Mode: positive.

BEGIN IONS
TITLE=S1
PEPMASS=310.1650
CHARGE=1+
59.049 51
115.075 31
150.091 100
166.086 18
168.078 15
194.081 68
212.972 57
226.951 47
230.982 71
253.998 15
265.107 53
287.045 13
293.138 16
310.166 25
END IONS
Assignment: Composition C16H24NO5+; not identified further. Confidence 0.95. Elutes at 3.7 min.
Assigned peaks: m/z 310.166 C16H24NO5+ precursor; m/z 293.138 C16H21O5+ (NH3 lost); m/z 265.107 C14H17O5+ (C2H7N lost); m/z 194.081 C10H12NO3+; m/z 168.078 C9H12O3+•; m/z 166.086 C9H12NO2+; m/z 150.091 C9H12NO+; m/z 115.075 C6H11O2+; m/z 59.049 C3H7O+

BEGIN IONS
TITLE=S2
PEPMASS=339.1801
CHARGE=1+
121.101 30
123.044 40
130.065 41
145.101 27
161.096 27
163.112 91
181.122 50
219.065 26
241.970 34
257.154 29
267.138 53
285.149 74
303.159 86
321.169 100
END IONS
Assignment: Composition C18H27O6+; not identified further. Confidence 0.99. Elutes at 3.7 min.
Assigned peaks: m/z 321.169 C18H25O5+ (H2O lost); m/z 303.159 C18H23O4+ (2 H2O lost); m/z 285.149 C18H21O3+ (3 H2O lost); m/z 267.138 C18H19O2+ (H8O4 lost); m/z 257.154 C17H21O2+ (CH6O4 lost); m/z 181.122 C11H17O2+; m/z 163.112 C11H15O+; m/z 161.096 C11H13O+; m/z 145.101 C11H13+; m/z 123.044 C7H7O2+; m/z 121.101 C9H13+

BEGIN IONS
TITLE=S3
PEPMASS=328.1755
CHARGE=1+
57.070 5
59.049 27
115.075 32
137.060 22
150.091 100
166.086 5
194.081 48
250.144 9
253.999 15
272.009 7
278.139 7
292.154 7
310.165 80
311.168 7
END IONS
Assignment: Composition C16H26NO6+; not identified further. Confidence 0.99. Elutes at 3.8 min.
Assigned peaks: m/z 310.165 C16H24NO5+ (H2O lost); m/z 292.154 C16H22NO4+ (2 H2O lost); m/z 278.139 C15H20NO4+ (CH6O2 lost); m/z 250.144 C14H20NO3+ (C2H6O3 lost); m/z 194.081 C10H12NO3+; m/z 166.086 C9H12NO2+; m/z 150.091 C9H12NO+; m/z 137.060 C8H9O2+; m/z 115.075 C6H11O2+; m/z 59.049 C3H7O+; m/z 57.070 C4H9+

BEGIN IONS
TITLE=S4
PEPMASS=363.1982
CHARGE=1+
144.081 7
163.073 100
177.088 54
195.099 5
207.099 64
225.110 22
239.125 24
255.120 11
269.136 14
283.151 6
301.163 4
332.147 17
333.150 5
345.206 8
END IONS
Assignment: C13H27N6O6+; most likely C13H26N6O6 as [M+H]+. No structure assigned. Likely class: Organonitrogen compounds. Confidence 0.91. Elutes at 3.8 min.
Structure candidates for C13H26N6O6 [M+H]+, most likely first: COCN(CO)c1nc(N(CO)COC)nc(N(COC)COC)n1 0.46; COCN(COC)c1nc(N(CO)CO)nc(N(COC)COC)n1 0.23; other 0.31
Assigned peaks: m/z 301.163 C11H21N6O4+ (C2H6O2 lost); m/z 283.151 C11H19N6O3+ (C2H8O3 lost); m/z 269.136 C10H17N6O3+ (C3H10O3 lost); m/z 195.099 C7H11N6O+; m/z 177.088 C7H9N6+; m/z 163.073 C6H7N6+; m/z 144.081 C10H10N+

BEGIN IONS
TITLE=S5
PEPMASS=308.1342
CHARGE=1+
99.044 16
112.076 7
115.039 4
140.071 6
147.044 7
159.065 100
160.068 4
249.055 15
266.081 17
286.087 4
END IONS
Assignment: C12H22NO8+; most likely C12H18O8 as [M+NH4]+. No structure assigned. Confidence 0.92. Elutes at 3.8 min.
Assigned peaks: m/z 159.065 C7H11O4+; m/z 147.044 C9H7O2+; m/z 99.044 C5H7O2+

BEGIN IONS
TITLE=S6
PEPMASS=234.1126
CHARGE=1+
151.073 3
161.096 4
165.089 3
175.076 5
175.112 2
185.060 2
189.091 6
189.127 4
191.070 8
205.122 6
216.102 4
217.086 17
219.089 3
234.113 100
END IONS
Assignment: Composition C13H16NO3+; not identified further. Confidence 0.99. Elutes at 3.8 min.
Assigned peaks: m/z 234.113 C13H16NO3+ precursor; m/z 217.086 C13H13O3+ (NH3 lost); m/z 216.102 C13H14NO2+ (H2O lost); m/z 191.070 C11H11O3+ (C2H5N lost); m/z 189.091 C12H13O2+ (CH3NO lost); m/z 185.060 C12H9O2+ (CH7NO lost); m/z 175.112 C12H15O+ (CHNO2 lost); m/z 175.076 C11H11O2+ (C2H5NO lost); m/z 161.096 C11H13O+ (C2H3NO2 lost)

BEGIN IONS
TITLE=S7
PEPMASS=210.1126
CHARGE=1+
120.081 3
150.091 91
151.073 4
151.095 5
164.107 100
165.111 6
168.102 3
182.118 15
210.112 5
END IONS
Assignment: Composition C11H16NO3+; not identified further. Confidence 1.00. Elutes at 3.8 min.
Assigned peaks: m/z 210.112 C11H16NO3+ precursor; m/z 182.118 C10H16NO2+ (CO lost); m/z 164.107 C10H14NO+ (CH2O2 lost); m/z 150.091 C9H12NO+ (C2H4O2 lost)

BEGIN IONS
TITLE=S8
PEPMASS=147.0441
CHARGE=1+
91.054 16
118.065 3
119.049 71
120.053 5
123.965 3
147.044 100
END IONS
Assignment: Composition C9H7O2+; not identified further. Confidence 1.00. Elutes at 3.8 min.
Assigned peaks: m/z 147.044 C9H7O2+ precursor; m/z 119.049 C8H7O+ (CO lost); m/z 91.054 C7H7+ (C2O2 lost)

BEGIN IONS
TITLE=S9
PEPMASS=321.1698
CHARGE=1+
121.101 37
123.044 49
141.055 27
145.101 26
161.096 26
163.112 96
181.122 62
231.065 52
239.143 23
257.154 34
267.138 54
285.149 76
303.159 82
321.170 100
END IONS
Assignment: C18H25O5+; most likely C18H24O5 as [M+H]+. No structure assigned. Confidence 0.97. Elutes at 3.9 min.
Structure candidates for C18H24O5 [M+H]+, most likely first: CC12CCC3C(CCC4(O)C(O)C(=O)C=CC34O)C1CCC2=O 0.04; Tricycloalternarene L, CC(CCC(=O)O)C1=CCC2(C)OC3=C(CC12)C(=O)CCC3O 0.03; Tricycloalternarene a, CC(CCC(=O)O)C1=CCC2(C)OC3=C(CC12)C(=O)C(O)CC3 0.03; other 0.90
Assigned peaks: m/z 321.170 C18H25O5+ precursor; m/z 303.159 C18H23O4+ (H2O lost); m/z 285.149 C18H21O3+ (2 H2O lost); m/z 267.138 C18H19O2+ (3 H2O lost); m/z 257.154 C17H21O2+ (CH2O2 + H2O lost); m/z 239.143 C17H19O+ (CH6O4 lost); m/z 181.122 C11H17O2+; m/z 163.112 C11H15O+; m/z 161.096 C11H13O+; m/z 145.101 C11H13+; m/z 141.055 C7H9O3+; m/z 123.044 C7H7O2+; m/z 121.101 C9H13+

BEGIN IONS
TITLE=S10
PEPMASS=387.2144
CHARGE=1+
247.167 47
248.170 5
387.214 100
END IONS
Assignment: C21H32NaO5+; most likely C21H32O5 as [M+Na]+. No structure assigned. Confidence 0.98. Elutes at 3.9 min.
Structure candidates for C21H32O5 [M+Na]+, most likely first: Talarolutin B, CC1CC(=O)C2=C(O1)OC1(C)CCC3C(C)(C)C(O)CC(O)C3(C)C1C2 0.22; Tricycloalternarene 6a, CC(CCC(O)C(C)(C)O)C1=CCC2(C)OC3=C(CC12)C(=O)CCC3O 0.11; Tricycloalternarene E, CC(CO)CCCC(C)C1=CCC2(C)OC3=C(CC12O)C(=O)C(O)CC3 0.11; Tricycloalternarene 6b, CC(CCC(O)C(C)(C)O)C1=CCC2(C)OC3=C(CC12)C(=O)C(O)CC3 0.08; other 0.48
Assigned peaks: m/z 387.214 C21H32NaO5+ precursor; m/z 247.167 C14H24NaO2+

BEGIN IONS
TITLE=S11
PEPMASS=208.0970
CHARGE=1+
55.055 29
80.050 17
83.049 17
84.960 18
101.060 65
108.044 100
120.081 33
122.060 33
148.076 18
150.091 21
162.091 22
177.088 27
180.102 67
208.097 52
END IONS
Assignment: Composition C11H14NO3+; not identified further. Confidence 0.99. Elutes at 3.9 min.
Structure candidates, most likely first: 5-[2-formyl-5-(hydroxymethyl)pyrrol-1-yl]pentanoic acid, O=Cc1ccc(CO)n1CCCCC(=O)O as [M+H-H2O]+ (in silico) 0.06; CC(C)C1C(=O)OCc2ccc(C=O)n21 as [M+H]+ 0.06; CC(CC(=O)O)Cn1c(C=O)ccc1CO as [M+H-H2O]+ (in silico) 0.03; other 0.85
Assigned peaks: m/z 208.097 C11H14NO3+ precursor; m/z 180.102 C10H14NO2+ (CO lost); m/z 162.091 C10H12NO+ (CH2O2 lost); m/z 150.091 C9H12NO+ (C2H2O2 lost); m/z 148.076 C9H10NO+ (C2H4O2 lost); m/z 122.060 C7H8NO+ (C4H6O2 lost); m/z 120.081 C8H10N+ (C3H4O3 lost); m/z 108.044 C6H6NO+; m/z 101.060 C5H9O2+; m/z 83.049 C5H7O+; m/z 80.050 C5H6N+; m/z 55.055 C4H7+

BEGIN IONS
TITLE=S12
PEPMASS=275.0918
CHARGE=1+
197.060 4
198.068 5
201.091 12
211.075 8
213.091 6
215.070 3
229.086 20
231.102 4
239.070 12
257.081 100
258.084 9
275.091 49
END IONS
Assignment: Composition C15H15O5+; not identified further. Confidence 1.00. Elutes at 3.9 min.
Assigned peaks: m/z 275.091 C15H15O5+ precursor; m/z 257.081 C15H13O4+ (H2O lost); m/z 239.070 C15H11O3+ (2 H2O lost); m/z 231.102 C14H15O3+ (CO2 lost); m/z 229.086 C14H13O3+ (CH2O2 lost); m/z 213.091 C14H13O2+ (CH2O3 lost); m/z 211.075 C14H11O2+ (CH2O2 + H2O lost); m/z 201.091 C13H13O2+ (C2H2O3 lost)

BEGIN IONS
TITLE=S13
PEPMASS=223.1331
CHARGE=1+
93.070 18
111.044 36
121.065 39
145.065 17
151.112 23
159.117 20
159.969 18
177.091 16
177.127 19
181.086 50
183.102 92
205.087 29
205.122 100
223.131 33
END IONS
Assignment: Composition C13H19O3+; not identified further. Confidence 1.00. Elutes at 3.9 min.
Assigned peaks: m/z 223.131 C13H19O3+ precursor; m/z 205.122 C13H17O2+ (H2O lost); m/z 183.102 C10H15O3+ (C3H4 lost); m/z 181.086 C10H13O3+ (C3H6 lost); m/z 177.127 C12H17O+ (CH2O2 lost); m/z 177.091 C11H13O2+ (C2H6O lost); m/z 159.117 C12H15+ (CH2O2 + H2O lost); m/z 151.112 C10H15O+ (C3H4O2 lost); m/z 145.065 C10H9O+ (C3H10O2 lost); m/z 121.065 C8H9O+; m/z 111.044 C6H7O2+; m/z 93.070 C7H9+

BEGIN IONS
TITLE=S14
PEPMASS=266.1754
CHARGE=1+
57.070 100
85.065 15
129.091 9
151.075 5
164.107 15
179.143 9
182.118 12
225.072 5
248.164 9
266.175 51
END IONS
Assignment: Composition C15H24NO3+; not identified further. Confidence 0.99. Elutes at 3.9 min.
Assigned peaks: m/z 266.175 C15H24NO3+ precursor; m/z 248.164 C15H22NO2+ (H2O lost); m/z 182.118 C10H16NO2+ (C5H8O lost); m/z 179.143 C12H19O+ (C3H5NO2 lost); m/z 164.107 C10H14NO+; m/z 151.075 C9H11O2+; m/z 129.091 C7H13O2+; m/z 85.065 C5H9O+; m/z 57.070 C4H9+

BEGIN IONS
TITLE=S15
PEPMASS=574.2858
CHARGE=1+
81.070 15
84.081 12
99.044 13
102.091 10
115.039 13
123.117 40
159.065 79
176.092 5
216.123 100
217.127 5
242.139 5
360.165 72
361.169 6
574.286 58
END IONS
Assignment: Best ion formula, uncertain: C27H44NO12+. Confidence 0.78. Elutes at 3.9 min.
Assigned peaks: m/z 574.286 C27H44NO12+ precursor; m/z 360.165 C16H26NO8+; m/z 242.139 C12H20NO4+; m/z 216.123 C10H18NO4+; m/z 176.092 C7H14NO4+; m/z 159.065 C7H11O4+; m/z 123.117 C9H15+; m/z 115.039 C5H7O3+; m/z 102.091 C5H12NO+; m/z 99.044 C5H7O2+; m/z 84.081 C5H10N+; m/z 81.070 C6H9+

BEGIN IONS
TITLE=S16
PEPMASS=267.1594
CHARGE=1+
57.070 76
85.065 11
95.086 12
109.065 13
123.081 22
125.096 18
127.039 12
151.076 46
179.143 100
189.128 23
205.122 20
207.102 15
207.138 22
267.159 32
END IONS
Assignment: Composition C15H23O4+; not identified further. Confidence 1.00. Elutes at 4.0 min.
Assigned peaks: m/z 267.159 C15H23O4+ precursor; m/z 207.138 C13H19O2+ (C2H4O2 lost); m/z 207.102 C12H15O3+ (C3H8O lost); m/z 205.122 C13H17O2+ (C2H6O2 lost); m/z 189.128 C13H17O+ (C2H6O3 lost); m/z 179.143 C12H19O+ (C3H4O3 lost); m/z 151.076 C9H11O2+; m/z 127.039 C6H7O3+; m/z 125.096 C8H13O+; m/z 123.081 C8H11O+; m/z 109.065 C7H9O+; m/z 95.086 C7H11+; m/z 85.065 C5H9O+; m/z 57.070 C4H9+

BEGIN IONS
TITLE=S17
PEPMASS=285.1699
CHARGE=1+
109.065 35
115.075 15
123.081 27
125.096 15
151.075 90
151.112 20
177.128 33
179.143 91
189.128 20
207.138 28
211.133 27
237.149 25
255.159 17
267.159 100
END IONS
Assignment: Composition C15H25O5+; not identified further. Confidence 1.00. Elutes at 4.0 min.
Assigned peaks: m/z 267.159 C15H23O4+ (H2O lost); m/z 255.159 C14H23O4+ (CH2O lost); m/z 237.149 C14H21O3+ (CH4O2 lost); m/z 211.133 C12H19O3+ (C3H6O2 lost); m/z 207.138 C13H19O2+ (C2H6O3 lost); m/z 189.128 C13H17O+ (C2H8O4 lost); m/z 179.143 C12H19O+; m/z 177.128 C12H17O+; m/z 151.112 C10H15O+; m/z 151.075 C9H11O2+; m/z 125.096 C8H13O+; m/z 123.081 C8H11O+; m/z 115.075 C6H11O2+; m/z 109.065 C7H9O+

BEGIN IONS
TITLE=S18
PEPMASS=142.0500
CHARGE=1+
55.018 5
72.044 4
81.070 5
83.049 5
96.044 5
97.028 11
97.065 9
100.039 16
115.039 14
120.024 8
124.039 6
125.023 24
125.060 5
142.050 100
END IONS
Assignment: Composition C6H8NO3+; not identified further. Confidence 0.99. Elutes at 4.0 min.
Assigned peaks: m/z 142.050 C6H8NO3+ precursor; m/z 125.023 C6H5O3+ (NH3 lost); m/z 124.039 C6H6NO2+ (H2O lost); m/z 115.039 C5H7O3+ (HCN lost); m/z 100.039 C4H6NO2+ (C2H2O lost); m/z 97.028 C5H5O2+ (CH3NO lost); m/z 96.044 C5H6NO+ (CH2O2 lost); m/z 83.049 C5H7O+ (CHNO2 lost); m/z 72.044 C3H6NO+ (C3H2O2 lost); m/z 55.018 C3H3O+ (C3H5NO2 lost)

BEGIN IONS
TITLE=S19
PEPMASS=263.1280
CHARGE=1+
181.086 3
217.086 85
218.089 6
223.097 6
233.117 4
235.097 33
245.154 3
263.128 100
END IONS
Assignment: Best ion formula, uncertain: C15H19O4+. Confidence 0.53. Elutes at 4.0 min.
Assigned peaks: m/z 263.128 C15H19O4+ precursor; m/z 235.097 C13H15O4+ (C2H4 lost); m/z 233.117 C14H17O3+ (CH2O lost); m/z 223.097 C12H15O4+ (C3H4 lost); m/z 217.086 C13H13O3+ (C2H6O lost)

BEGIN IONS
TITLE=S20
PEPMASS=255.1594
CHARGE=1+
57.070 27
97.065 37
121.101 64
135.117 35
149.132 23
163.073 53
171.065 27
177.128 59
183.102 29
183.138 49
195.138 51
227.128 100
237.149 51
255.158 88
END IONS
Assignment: Composition C14H23O4+; not identified further. Confidence 0.93. Elutes at 4.0 min.
Assigned peaks: m/z 255.158 C14H23O4+ precursor; m/z 237.149 C14H21O3+ (H2O lost); m/z 227.128 C12H19O4+ (C2H4 lost); m/z 195.138 C12H19O2+ (C2H4O2 lost); m/z 183.138 C11H19O2+ (C3H4O2 lost); m/z 183.102 C10H15O3+ (C4H8O lost); m/z 177.128 C12H17O+ (C2H6O3 lost); m/z 171.065 C8H11O4+ (C6H12 lost); m/z 149.132 C11H17+; m/z 135.117 C10H15+; m/z 121.101 C9H13+; m/z 97.065 C6H9O+; m/z 57.070 C4H9+

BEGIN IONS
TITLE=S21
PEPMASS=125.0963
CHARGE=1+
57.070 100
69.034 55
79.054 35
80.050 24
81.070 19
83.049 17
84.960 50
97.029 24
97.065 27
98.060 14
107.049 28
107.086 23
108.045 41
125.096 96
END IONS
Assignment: Composition C8H13O+; not identified further. Possibly formed in the source. Confidence 1.00. Elutes at 4.0 min.
Assigned peaks: m/z 125.096 C8H13O+ precursor; m/z 107.086 C8H11+ (H2O lost); m/z 97.065 C6H9O+ (C2H4 lost); m/z 83.049 C5H7O+ (C3H6 lost); m/z 81.070 C6H9+ (C2H4O lost); m/z 79.054 C6H7+ (C2H6O lost); m/z 69.034 C4H5O+ (C4H8 lost); m/z 57.070 C4H9+ (C4H4O lost)

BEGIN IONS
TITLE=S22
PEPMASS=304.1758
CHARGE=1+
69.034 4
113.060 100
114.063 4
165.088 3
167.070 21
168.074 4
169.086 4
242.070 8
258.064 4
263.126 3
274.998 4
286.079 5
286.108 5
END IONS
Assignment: Composition C14H26NO6+; not identified further. Likely class: Carboxylic acids and derivatives. Confidence 0.96. Elutes at 4.0 min.
Assigned peaks: m/z 169.086 C9H13O3+; m/z 167.070 C9H11O3+; m/z 113.060 C6H9O2+; m/z 69.034 C4H5O+

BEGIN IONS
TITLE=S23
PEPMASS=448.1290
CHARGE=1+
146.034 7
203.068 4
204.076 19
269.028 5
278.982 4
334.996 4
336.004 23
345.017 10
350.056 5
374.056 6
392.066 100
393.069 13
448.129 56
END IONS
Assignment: Unknown. Elutes at 4.1 min.

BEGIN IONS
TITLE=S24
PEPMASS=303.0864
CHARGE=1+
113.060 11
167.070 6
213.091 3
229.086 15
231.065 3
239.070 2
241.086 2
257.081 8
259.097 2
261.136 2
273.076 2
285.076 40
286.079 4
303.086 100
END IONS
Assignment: C16H15O6+; most likely C16H14O6 as [M+H]+. No structure assigned. Confidence 0.92. Elutes at 4.1 min.
Assigned peaks: m/z 303.086 C16H15O6+ precursor; m/z 285.076 C16H13O5+ (H2O lost); m/z 273.076 C15H13O5+ (CH2O lost); m/z 259.097 C15H15O4+ (CO2 lost); m/z 257.081 C15H13O4+ (CH2O2 lost); m/z 241.086 C15H13O3+ (CH2O3 lost); m/z 239.070 C15H11O3+ (CH2O2 + H2O lost); m/z 231.065 C13H11O4+ (C3H4O2 lost); m/z 229.086 C14H13O3+ (C2H2O3 lost); m/z 213.091 C14H13O2+ (C2H2O4 lost); m/z 167.070 C9H11O3+; m/z 113.060 C6H9O2+

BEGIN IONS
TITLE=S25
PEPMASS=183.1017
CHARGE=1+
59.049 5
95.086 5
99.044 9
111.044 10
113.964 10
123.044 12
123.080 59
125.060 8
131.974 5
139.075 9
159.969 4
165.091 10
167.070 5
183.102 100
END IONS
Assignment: C10H15O3+; most likely C10H14O3 as [M+H]+. No structure assigned. Confidence 0.84. Elutes at 4.1 min.
Assigned peaks: m/z 183.102 C10H15O3+ precursor; m/z 167.070 C9H11O3+ (CH4 lost); m/z 165.091 C10H13O2+ (H2O lost); m/z 139.075 C8H11O2+ (C2H4O lost); m/z 125.060 C7H9O2+ (C3H6O lost); m/z 123.080 C8H11O+ (C2H4O2 lost); m/z 123.044 C7H7O2+ (C3H8O lost); m/z 111.044 C6H7O2+ (C4H8O lost); m/z 99.044 C5H7O2+ (C5H8O lost); m/z 95.086 C7H11+ (C3H4O3 lost); m/z 59.049 C3H7O+

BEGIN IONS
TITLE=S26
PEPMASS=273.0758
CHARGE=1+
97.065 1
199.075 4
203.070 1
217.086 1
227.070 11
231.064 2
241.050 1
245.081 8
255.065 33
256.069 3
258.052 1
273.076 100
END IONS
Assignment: Composition C15H13O5+; not identified further. Confidence 1.00. Elutes at 4.2 min.
Assigned peaks: m/z 273.076 C15H13O5+ precursor; m/z 255.065 C15H11O4+ (H2O lost); m/z 245.081 C14H13O4+ (CO lost); m/z 227.070 C14H11O3+ (CH2O2 lost); m/z 217.086 C13H13O3+ (C2O2 lost); m/z 203.070 C12H11O3+ (C3H2O2 lost); m/z 199.075 C13H11O2+ (C2H2O3 lost)

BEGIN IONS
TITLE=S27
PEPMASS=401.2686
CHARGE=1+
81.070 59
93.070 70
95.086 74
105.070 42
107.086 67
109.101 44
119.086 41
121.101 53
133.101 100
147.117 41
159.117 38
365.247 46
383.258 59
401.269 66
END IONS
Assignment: Composition C25H37O4+; not identified further. Confidence 1.00. Elutes at 4.2 min.
Assigned peaks: m/z 401.269 C25H37O4+ precursor; m/z 383.258 C25H35O3+ (H2O lost); m/z 365.247 C25H33O2+ (2 H2O lost); m/z 159.117 C12H15+; m/z 147.117 C11H15+; m/z 133.101 C10H13+; m/z 121.101 C9H13+; m/z 119.086 C9H11+; m/z 109.101 C8H13+; m/z 107.086 C8H11+; m/z 105.070 C8H9+; m/z 95.086 C7H11+; m/z 93.070 C7H9+; m/z 81.070 C6H9+

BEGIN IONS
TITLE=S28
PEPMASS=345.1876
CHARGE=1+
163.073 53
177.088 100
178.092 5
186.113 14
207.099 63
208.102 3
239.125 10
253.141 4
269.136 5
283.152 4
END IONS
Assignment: No confident match or formula. Elutes at 4.2 min.

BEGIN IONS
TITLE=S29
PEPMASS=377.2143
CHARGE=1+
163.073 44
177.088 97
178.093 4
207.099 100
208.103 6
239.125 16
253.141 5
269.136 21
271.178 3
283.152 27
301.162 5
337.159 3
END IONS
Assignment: [M+H]+ of C14H28N6O6; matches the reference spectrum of COCN(CO)c1nc(N(COC)COC)nc(N(COC)COC)n1. Stereochemistry is not determined. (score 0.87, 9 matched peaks). Elutes at 4.2 min.
Assigned peaks: m/z 301.162 C11H21N6O4+ (C3H8O2 lost); m/z 283.152 C11H19N6O3+ (C3H10O3 lost); m/z 207.099 C8H11N6O+; m/z 177.088 C7H9N6+; m/z 163.073 C6H7N6+

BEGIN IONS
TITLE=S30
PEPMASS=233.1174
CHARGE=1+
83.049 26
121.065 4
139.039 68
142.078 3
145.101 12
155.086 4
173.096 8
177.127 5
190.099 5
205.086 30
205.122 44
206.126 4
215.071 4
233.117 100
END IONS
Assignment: Composition C14H17O3+; not identified further. Confidence 1.00. Elutes at 4.2 min.
Assigned peaks: m/z 233.117 C14H17O3+ precursor; m/z 205.122 C13H17O2+ (CO lost); m/z 205.086 C12H13O3+ (C2H4 lost); m/z 177.127 C12H17O+ (C2O2 lost); m/z 173.096 C12H13O+ (C2H4O2 lost); m/z 155.086 C12H11+ (C2H6O3 lost); m/z 145.101 C11H13+ (C3H4O3 lost); m/z 139.039 C7H7O3+ (C7H10 lost); m/z 121.065 C8H9O+; m/z 83.049 C5H7O+

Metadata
Sample origin: Alternaria
Acquired on: Q Exactive
Study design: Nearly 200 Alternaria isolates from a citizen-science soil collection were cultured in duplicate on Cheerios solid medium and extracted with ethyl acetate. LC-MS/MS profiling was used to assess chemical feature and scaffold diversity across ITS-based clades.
Time: 3 weeks
Method: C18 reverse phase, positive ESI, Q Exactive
Extract: ethyl acetate
Material: fungal culture extract
Dataset: Chemical and Genetic Fungal Diversity
